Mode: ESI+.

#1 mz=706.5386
184.074	33	C5H15NO4P+
185.076	2
371.055	1
371.361	1
498.150	1
557.166	8
616.178	39
704.304	1
706.542	100	C38H77NO8P+ precursor
What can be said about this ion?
Fragments are those of a phosphatidylcholine. Mass fits PC 30:0, C38H76NO8P, as [M+H]+. Elutes at 6.0 min.

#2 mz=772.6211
184.074	37	C5H15NO4P+
613.558	7	C41H73O3+
631.557	3
754.577	9
759.646	3
760.587	64
772.619	100	C44H87NO7P+ precursor
What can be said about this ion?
Lipid: PC O-36:2 (C44H86NO7P, [M+H]+). Elutes at 7.2 min.

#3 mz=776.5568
184.074	5	C5H15NO4P+
294.315	1
307.301	1
385.275	37
392.293	19	C20H43NO4P+
508.284	2	C27H43NO6P+
613.553	1
631.565	1
635.540	9
754.583	2
758.551	1
760.582	12
772.561	1
772.621	29
774.106	1
776.560	100	C45H79NO7P+ precursor
Annotation?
Ion formula C45H79NO7P+; adduct and structure open. Likely class: Glycerophospholipids. (p = 1.00). Elutes at 7.2 min.

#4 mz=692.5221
163.020	3
203.177	3
279.270	13	C19H35O+
313.212	5
321.214	20
339.217	9	C19H31O5+
339.229	3
478.341	30
551.510	100
583.497	19
583.511	29
692.516	43
Identity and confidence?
Fragments are those of a phosphatidylethanolamine. Mass fits PE 32:0, C37H74NO8P, as [M+H]+. Elutes at 6.7 min.

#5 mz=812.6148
184.074	28	C5H15NO4P+
185.076	1
524.372	1	C26H55NO7P+
800.617	2
810.047	4
812.616	100	C46H87NO8P+ precursor
What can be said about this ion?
phosphatidylcholine; PC 38:3; C46H86NO8P; [M+H]+. Elutes at 7.1 min.

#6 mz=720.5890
184.073	27	C5H15NO4P+
341.304	1
579.535	19	C37H71O4+
627.535	12
694.537	2
718.314	1
720.591	100	C40H83NO7P+ precursor
Best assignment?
[M+H]+ of PC O-32:0, C40H82NO7P (rule-based lipid annotation). Only the total of carbons and double bonds is known. Elutes at 7.0 min.

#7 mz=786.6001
86.098	2
125.000	2	C2H6O4P+
166.062	1
184.072	42
184.859	4
184.965	3
185.069	2
185.172	1
502.328	2
506.359	1
524.371	4	C26H55NO7P+
603.533	2
748.586	1
784.113	11
786.597	100	C44H85NO8P+ precursor
What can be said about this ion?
[M+H]+ of PC 36:2, C44H84NO8P (rule-based lipid annotation). Elutes at 6.8 min.

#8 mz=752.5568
203.180	1
269.226	1
294.317	1
307.301	1
361.274	34	C23H37O3+
392.293	21	C20H43NO4P+
466.329	1
484.282	3	C25H43NO6P+
558.167	1
579.535	12	C37H71O4+
599.502	2
611.540	10	C41H71O3+
617.177	5
617.513	6
734.547	2	C43H77NO6P+
750.179	1
752.561	100	C43H79NO7P+ precursor
Identity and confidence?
Ion formula C43H79NO7P+; adduct and structure open. (p = 0.99). Elutes at 7.3 min.

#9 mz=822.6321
184.074	26	C5H15NO4P+
185.077	2
681.581	3
764.607	3
810.599	2
811.602	1
813.641	46
822.635	100	C48H89NO7P+ precursor
Which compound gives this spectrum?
Lipid: PC O-40:5 (C48H88NO7P, [M+H]+). Elutes at 7.3 min.

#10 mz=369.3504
55.059	3
67.056	3
81.071	3	C6H9+
109.100	3
133.100	6
135.119	8
147.116	25	C11H15+
149.134	5	C11H17+
161.132	14	C12H17+
163.145	3
175.147	7
187.149	3	C14H19+
193.195	3	C14H25+
195.033	3
201.166	4
229.196	5	C17H25+
243.210	3
245.234	5
247.242	3	C18H31+
257.227	10	C19H29+
259.243	4	C19H31+
369.352	100	C27H45+ precursor
Annotation?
Ion formula C27H45+; adduct and structure open. Likely class: Steroids and steroid derivatives. (p = 0.97). Elutes at 7.3 min.
Chance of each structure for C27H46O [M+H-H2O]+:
  Cholesterol, CC(C)CCCC(C)C1CCC2C3CC=C4CC(O)CCC4(C)C3CCC12C (0.23)
  CC(C)CCCC(C)C1CCC2C3CC(O)C4=CCCCC4(C)C3CCC12C (0.06)
  CC(C)CCCC(C)C1CCC2C3CC(O)C45CC4CCC5(C)C3CCC12C (0.05)
  other (0.66)

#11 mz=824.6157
184.074	16	C5H15NO4P+
760.584	1
796.624	1	C46H87NO7P+
818.609	15
822.016	1
824.618	100	C47H87NO8P+ precursor
What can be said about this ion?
Ion formula C47H87NO8P+; adduct and structure open. Likely class: Glycerophospholipids. (p = 0.92). Elutes at 7.1 min.

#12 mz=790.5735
184.074	25	C5H15NO4P+
605.549	1
649.520	7
772.588	29
788.081	1
790.575	100	C46H81NO7P+ precursor
Identity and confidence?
[M+H]+ of PC O-38:7, C46H80NO7P (rule-based lipid annotation). Only the total of carbons and double bonds is known. Elutes at 6.4 min.

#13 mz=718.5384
184.072	14
239.236	2
252.269	3
264.268	21
530.532	6	C36H68NO+
577.521	100	C37H69O4+
710.593	52
718.547	77	C39H77NO8P+ precursor
What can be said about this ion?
Formula only (level 4): ion C39H77NO8P+; adduct uncertain. Elutes at 6.8 min.

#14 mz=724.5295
203.180	2	C15H23+
266.285	2	C18H36N+
269.226	2
279.269	2	C19H35O+
361.275	45	C23H37O3+
364.262	26	C18H39NO4P+
438.297	1
484.283	4	C25H43NO6P+
583.508	13	C39H67O3+
706.515	3
722.238	1
724.528	100	C41H75NO7P+ precursor
Identity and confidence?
Ion formula C41H75NO7P+; adduct and structure open. (p = 1.00). Elutes at 6.6 min.

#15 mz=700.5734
252.269	3
264.269	44	C18H34N+
282.279	5	C18H36NO+
490.496	2
502.499	13	C34H64NO+
504.515	3
520.509	49	C34H66NO2+
538.520	7	C34H68NO3+
682.562	100	C40H76NO7+
683.478	6
700.572	32	C40H78NO8+ precursor
Annotation?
hexosylceramide; HexCer 18:1;O2/16:0; C40H77NO8; [M+H]+. Double-bond positions are not determined. Elutes at 6.1 min.

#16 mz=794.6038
184.074	24	C5H15NO4P+
185.077	3
186.078	1
526.329	1
653.552	14
764.609	26
792.083	1
794.604	100	C46H85NO7P+ precursor
What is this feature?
[M+H]+ of PC O-38:5, C46H84NO7P (rule-based lipid annotation). Elutes at 7.1 min.

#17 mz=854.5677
184.073	62	C5H15NO4P+
185.079	6
478.329	10	C24H49NO6P+
496.336	7
497.327	4
550.327	6
645.489	14
671.507	7
673.515	9
756.549	10	C49H75NO3P+
769.492	7
806.569	53
807.574	76
814.582	28
814.625	4
816.606	7
817.594	100
817.687	5
828.503	5
828.556	62	C48H79NO8P+
829.554	9
854.571	59	C50H81NO8P+ precursor
What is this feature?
Lipid: PC 42:10 (C50H80NO8P, [M+H]+). Elutes at 6.1 min.

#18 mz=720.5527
253.254	7	C17H33O+
296.296	5	C19H38NO+
327.291	6	C20H39O3+
468.309	2
577.707	5
579.533	100	C37H71O4+
580.551	19
580.926	3
581.125	3
718.277	2
720.552	36	C39H79NO8P+ precursor
Identity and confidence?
phosphatidylethanolamine; PE 34:0; C39H78NO8P; [M+H]+. Sum composition; the individual chains are not resolved. Elutes at 7.3 min.

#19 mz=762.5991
86.098	1
125.001	1
184.074	43	C5H15NO4P+
184.859	2
184.968	1
492.345	1
510.355	2	C25H53NO7P+
579.534	1
759.633	3
760.190	8
762.599	100	C42H85NO8P+ precursor
Annotation?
phosphatidylcholine; PC 34:0; C42H84NO8P; [M+H]+. Sum composition; the individual chains are not resolved. Elutes at 7.1 min.

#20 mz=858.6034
184.074	23	C5H15NO4P+
806.573	1
820.586	42	C47H83NO8P+
858.601	100	C50H85NO8P+ precursor
Best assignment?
Fragments are those of a phosphatidylcholine. Mass fits PC 42:8, C50H84NO8P, as [M+H]+. Sum composition; the individual chains are not resolved. Elutes at 6.3 min.

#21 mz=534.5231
252.269	13	C17H34N+
264.269	100	C18H34N+
270.280	3
282.280	19	C18H36NO+
504.515	5	C34H66NO+
516.514	16	C35H66NO+
534.524	95	C35H68NO2+ precursor
What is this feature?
Ion formula C35H68NO2+; adduct and structure open. Likely class: Sphingolipids. (p = 1.00). Elutes at 7.1 min.

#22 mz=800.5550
184.074	100
185.077	10
217.018	3
411.048	3
412.053	3
659.539	6
757.517	19	C43H75NaO7P+
782.665	4
798.136	3
Annotation?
Ion formula C45H80NNaO7P+; adduct and structure open. Likely class: Glycerophospholipids. This ion alone may not settle the call. (p = 0.91). Elutes at 7.5 min.

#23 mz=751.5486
184.073	3
327.290	4	C20H39O3+
579.534	100	C37H71O4+
599.505	19	C39H67O4+
740.524	7
748.576	27
751.548	3	C40H80O10P+ precursor
What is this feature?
Ion C40H80O10P+, likely [M+H]+ of C40H79O10P; structure open. Likely class: Glycerophospholipids. (p = 0.98). Elutes at 6.3 min.

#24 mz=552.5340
252.269	12	C17H34N+
264.269	100	C18H34N+
270.280	3
282.280	18	C18H36NO+
504.514	6	C34H66NO+
516.514	17	C35H66NO+
534.524	73	C35H68NO2+
552.535	19	C35H70NO3+ precursor
Best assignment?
ceramide; Cer 18:1;O2/17:0; C35H69NO3; [M+H]+. Double-bond positions are not determined. Elutes at 7.1 min.

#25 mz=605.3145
159.080	2	C11H11O+
193.041	2
213.164	3	C16H21+
215.143	8	C15H19O+
223.052	14	C11H12O3P+
241.062	4
243.175	4	C17H23O+
271.206	19	C19H27O+
279.115	40	C15H20O3P+
297.126	8
305.034	2
335.177	33
343.086	6
353.188	2
361.097	4
399.148	2
417.159	3
437.127	3
493.190	7
549.252	10
603.405	3
605.313	100	C33H51O6P2+ precursor
Identity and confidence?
Level 3: C33H50O6P2 | [M+H]+ | Bis (2,4-di-tert-butylphenyl) pentaerythritol diphosphite or isomer | CC(C)(C)c1ccc(OP2OCC3(CO2)COP(Oc2ccc(C(C)(C)C)cc2C(C)(C)C)OC3)c(C(C)(C)C)c1. Elutes at 7.2 min.

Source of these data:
Sample origin: Mus musculus
Sample: time: 10.5 months of age; material: plasma; method: QTOF positive mode; treatment: control diet (maternal)
Project: Metabolomics Workbench ST000779 - GNPS - Lipidomics pilot project for mice exposure to bisphenol A and high fat diets
